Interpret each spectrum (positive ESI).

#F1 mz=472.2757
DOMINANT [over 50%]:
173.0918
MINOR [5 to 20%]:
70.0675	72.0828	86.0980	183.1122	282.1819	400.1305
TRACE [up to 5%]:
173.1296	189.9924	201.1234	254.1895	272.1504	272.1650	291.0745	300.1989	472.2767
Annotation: C21H38N5O7+; most likely C21H37N5O7 as [M+H]+. No structure assigned. Eluted at 7.9 min.
Assigned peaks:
  173.0918: C7H13N2O3+
  173.1296: C8H17N2O2+
  183.1122: C9H15N2O2+
  201.1234: C9H17N2O3+
  282.1819: C14H24N3O3+
  472.2767: precursor
Candidates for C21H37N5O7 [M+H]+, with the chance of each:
  CC(C)C(NC(=O)C(N)C(C)O)C(=O)NC(C(=O)N1CCCC1C(=O)NCC(=O)O)C(C)C (0.06)
  CC(C)C(N)C(=O)NC(C(=O)NC(C(=O)N1CCCC1C(=O)NCC(=O)O)C(C)C)C(C)O (in silico) (0.05)
  CCC(C)C(N)C(=O)NC(CO)C(=O)NC(C(=O)N1CCCC1C(=O)NCC(=O)O)C(C)C (in silico) (0.04)
  something else (0.85)

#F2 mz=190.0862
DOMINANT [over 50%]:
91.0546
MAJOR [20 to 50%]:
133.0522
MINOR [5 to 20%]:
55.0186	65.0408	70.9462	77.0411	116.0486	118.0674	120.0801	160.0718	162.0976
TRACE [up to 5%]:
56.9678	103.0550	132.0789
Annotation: C11H12NO2+; most likely C11H11NO2 as [M+H]+. No structure assigned. Eluted at 8.0 min.
Assigned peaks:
  55.0186: C3H3O+
  91.0546: C7H7+ loss of C4H5NO2
  103.0550: C8H7+ loss of C3H5NO2
  116.0486: C8H6N+ loss of C3H6O2
  120.0801: C8H10N+ loss of C3H2O2
  133.0522: C8H7NO+•

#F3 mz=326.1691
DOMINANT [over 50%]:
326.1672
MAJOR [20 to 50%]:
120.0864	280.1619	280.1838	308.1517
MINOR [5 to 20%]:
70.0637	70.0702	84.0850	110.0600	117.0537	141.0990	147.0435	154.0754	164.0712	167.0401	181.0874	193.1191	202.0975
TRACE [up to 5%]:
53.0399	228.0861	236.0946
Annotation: Not annotated. Eluted at 8.0 min.

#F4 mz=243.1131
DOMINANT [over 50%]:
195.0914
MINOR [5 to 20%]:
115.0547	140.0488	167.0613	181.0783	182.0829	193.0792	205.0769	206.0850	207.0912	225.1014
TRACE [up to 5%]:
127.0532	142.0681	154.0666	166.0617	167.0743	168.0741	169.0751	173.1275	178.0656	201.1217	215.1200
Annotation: C14H15N2O2+; most likely C14H14N2O2 as [M+H]+. No structure assigned. Eluted at 8.0 min.
Assigned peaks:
  115.0547: C9H7+
  140.0488: C10H6N+
  167.0613: C11H7N2+ loss of C3H8O2
  195.0914: C13H11N2+ loss of CH4O2
  206.0850: C14H10N2+•
  207.0912: C14H11N2+ loss of 2 H2O
  225.1014: C14H13N2O+ loss of H2O
Candidates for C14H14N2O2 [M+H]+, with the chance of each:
  Fusarindole C, OCCC(O)c1nccc2c1[nH]c1ccccc12 (0.49)
  Cordysinin E, OCC(O)Cc1nccc2c1[nH]c1ccccc12 (0.06)
  something else (0.45)

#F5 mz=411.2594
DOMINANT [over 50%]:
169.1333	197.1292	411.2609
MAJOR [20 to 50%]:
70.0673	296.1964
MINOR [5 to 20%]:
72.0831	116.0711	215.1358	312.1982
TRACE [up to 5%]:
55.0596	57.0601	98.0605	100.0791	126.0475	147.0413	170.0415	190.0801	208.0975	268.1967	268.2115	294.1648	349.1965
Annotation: C20H35N4O5+; most likely C20H34N4O5 as [M+H]+. No structure assigned. Eluted at 8.0 min.
Assigned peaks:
  116.0711: C5H10NO2+
  169.1333: C9H17N2O+
  197.1292: C10H17N2O2+
  296.1964: C15H26N3O3+
  411.2609: precursor
Candidates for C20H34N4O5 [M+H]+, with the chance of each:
  CC(C)C(N)C(=O)N1CCCC1C(=O)NC(C(=O)N1CCCC1C(=O)O)C(C)C (in silico) (0.21)
  Pro-Val-Val-Pro, CC(C)C(NC(=O)C1CCCN1)C(=O)NC(C(=O)N1CCCC1C(=O)O)C(C)C (0.04)
  something else (0.75)

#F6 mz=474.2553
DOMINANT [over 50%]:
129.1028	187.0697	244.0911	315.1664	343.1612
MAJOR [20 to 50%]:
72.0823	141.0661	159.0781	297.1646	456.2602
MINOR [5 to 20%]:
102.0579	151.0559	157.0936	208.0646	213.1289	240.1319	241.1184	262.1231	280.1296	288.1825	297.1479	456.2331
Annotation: C20H36N5O8+; most likely C20H35N5O8 as [M+H]+. No structure assigned. Eluted at 8.0 min.
Assigned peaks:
  129.1028: C6H13N2O+
  141.0661: C6H9N2O2+
  187.0697: C5H9N5O3+•
  213.1289: C15H17O+
  241.1184: C11H17N2O4+
  280.1296: C13H18N3O4+
  288.1825: C14H26NO5+
  315.1664: C13H23N4O5+
  343.1612: C14H23N4O6+

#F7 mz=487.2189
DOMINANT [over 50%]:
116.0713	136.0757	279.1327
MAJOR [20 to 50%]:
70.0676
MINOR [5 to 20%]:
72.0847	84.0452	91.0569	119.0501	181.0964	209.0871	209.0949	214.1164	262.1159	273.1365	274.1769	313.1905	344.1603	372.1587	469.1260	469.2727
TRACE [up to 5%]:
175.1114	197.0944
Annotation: C24H31N4O7+; most likely C24H30N4O7 as [M+H]+. No structure assigned. Eluted at 8.1 min.
Assigned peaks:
  84.0452: C4H6NO+
  116.0713: C5H10NO2+
  119.0501: C8H7O+
  136.0757: C8H10NO+
  175.1114: C12H15O+
  181.0964: C9H13N2O2+
  209.0871: C5H13N4O5+
  274.1769: C12H24N3O4+
  279.1327: C14H19N2O4+
  313.1905: C19H25N2O2+
  344.1603: C18H22N3O4+
Candidates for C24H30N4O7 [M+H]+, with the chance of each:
  O=C1CCC(C(=O)N2CCCC2C(=O)NC(Cc2ccc(O)cc2)C(=O)N2CCCC2C(=O)O)N1 (in silico) (0.14)
  something else (0.86)

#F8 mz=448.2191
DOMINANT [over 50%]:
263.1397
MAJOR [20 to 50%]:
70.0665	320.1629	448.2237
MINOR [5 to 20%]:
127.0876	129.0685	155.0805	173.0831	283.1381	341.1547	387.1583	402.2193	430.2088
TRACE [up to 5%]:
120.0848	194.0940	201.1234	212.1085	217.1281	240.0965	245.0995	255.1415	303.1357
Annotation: C21H30N5O6+; most likely C21H29N5O6 as [M+H]+. No structure assigned. Likely class: Polypeptides. Eluted at 8.1 min.
Assigned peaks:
  127.0876: C6H11N2O+
  155.0805: C5H9N5O+•
  173.0831: C9H9N4+
  212.1085: C14H14NO+
  263.1397: C14H19N2O3+
  387.1583: C20H23N2O6+ loss of CH7N3
  430.2088: C21H28N5O5+ loss of H2O
  448.2237: precursor
Candidates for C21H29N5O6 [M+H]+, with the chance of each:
  CC(N)C(=O)NCC(=O)NCC(=O)N1CCCC1C(=O)NC(Cc1ccccc1)C(=O)O (in silico) (0.16)
  something else (0.84)

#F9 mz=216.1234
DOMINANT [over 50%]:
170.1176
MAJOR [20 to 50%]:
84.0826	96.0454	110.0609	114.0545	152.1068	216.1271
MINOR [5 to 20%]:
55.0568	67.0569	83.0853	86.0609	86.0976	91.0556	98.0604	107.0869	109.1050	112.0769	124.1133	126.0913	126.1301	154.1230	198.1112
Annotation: The ion is C10H18NO4+. Eluted at 8.1 min.
Assigned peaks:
  83.0853: C6H11+
  86.0609: C4H8NO+
  86.0976: C5H12N+
  96.0454: C5H6NO+
  98.0604: C5H8NO+
  110.0609: C6H8NO+
  112.0769: C6H10NO+
  114.0545: C5H8NO2+
  124.1133: C8H14N+ loss of C2H4O4
  126.0913: C7H12NO+ loss of C3H6O3
  152.1068: C9H14NO+ loss of CH2O2 + H2O
  154.1230: C9H16NO+ loss of CH2O3
  170.1176: C9H16NO2+ loss of CH2O2

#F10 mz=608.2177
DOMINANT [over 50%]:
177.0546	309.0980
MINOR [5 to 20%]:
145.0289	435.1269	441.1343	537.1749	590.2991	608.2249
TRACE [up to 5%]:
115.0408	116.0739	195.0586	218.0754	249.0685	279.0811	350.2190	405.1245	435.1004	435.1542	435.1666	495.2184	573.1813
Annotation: C25H38NO16+; most likely C25H34O16 as [M+NH4]+. No structure assigned. Eluted at 8.2 min.
Assigned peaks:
  145.0289: C9H5O2+
  177.0546: C10H9O3+
  309.0980: C15H17O7+
  350.2190: C16H32NO7+
  435.1004: C13H23O16+
  608.2249: precursor
Candidates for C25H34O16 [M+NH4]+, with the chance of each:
  COc1cc(C=CC(=O)OCC2OC(OC3C(O)COC(OC(CO)C(O)C(O)C=O)C3O)C(O)C2O)ccc1O (0.05)
  COc1cc(C=CC(=O)OCC2OC(OC3C(O)COC(OC4COC(O)C(O)C4O)C3O)C(O)C2O)ccc1O (0.05)
  something else (0.90)

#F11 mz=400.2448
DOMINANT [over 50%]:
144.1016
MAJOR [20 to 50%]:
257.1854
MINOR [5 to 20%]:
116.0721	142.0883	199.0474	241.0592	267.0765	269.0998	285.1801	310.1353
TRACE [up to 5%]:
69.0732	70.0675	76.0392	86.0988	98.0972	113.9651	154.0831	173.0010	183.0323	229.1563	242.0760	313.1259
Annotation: C19H34N3O6+; most likely C19H33N3O6 as [M+H]+. No structure assigned. Likely class: Carboxylic acids and derivatives. Eluted at 8.2 min.
Assigned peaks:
  98.0972: C6H12N+
  144.1016: C7H14NO2+
  241.0592: C10H11NO6+•
  257.1854: C13H25N2O3+
  285.1801: C14H25N2O4+

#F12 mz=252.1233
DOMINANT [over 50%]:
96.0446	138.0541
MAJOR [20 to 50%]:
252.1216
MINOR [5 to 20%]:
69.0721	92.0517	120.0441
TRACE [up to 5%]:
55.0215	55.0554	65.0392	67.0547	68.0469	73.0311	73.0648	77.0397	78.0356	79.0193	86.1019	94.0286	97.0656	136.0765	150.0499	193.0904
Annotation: The ion is C13H18NO4+. Eluted at 8.2 min.
Assigned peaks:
  96.0446: C5H6NO+
  120.0441: C7H6NO+
  138.0541: C7H8NO2+
  252.1216: precursor

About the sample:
Source given for the study: vinegar
Instrument: Agilent 5977B,  TripleTOF5600
Material: commercial vinegar
Project: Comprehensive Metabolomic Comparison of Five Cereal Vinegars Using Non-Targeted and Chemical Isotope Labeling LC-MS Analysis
Tags: GC-MS, LC-MS
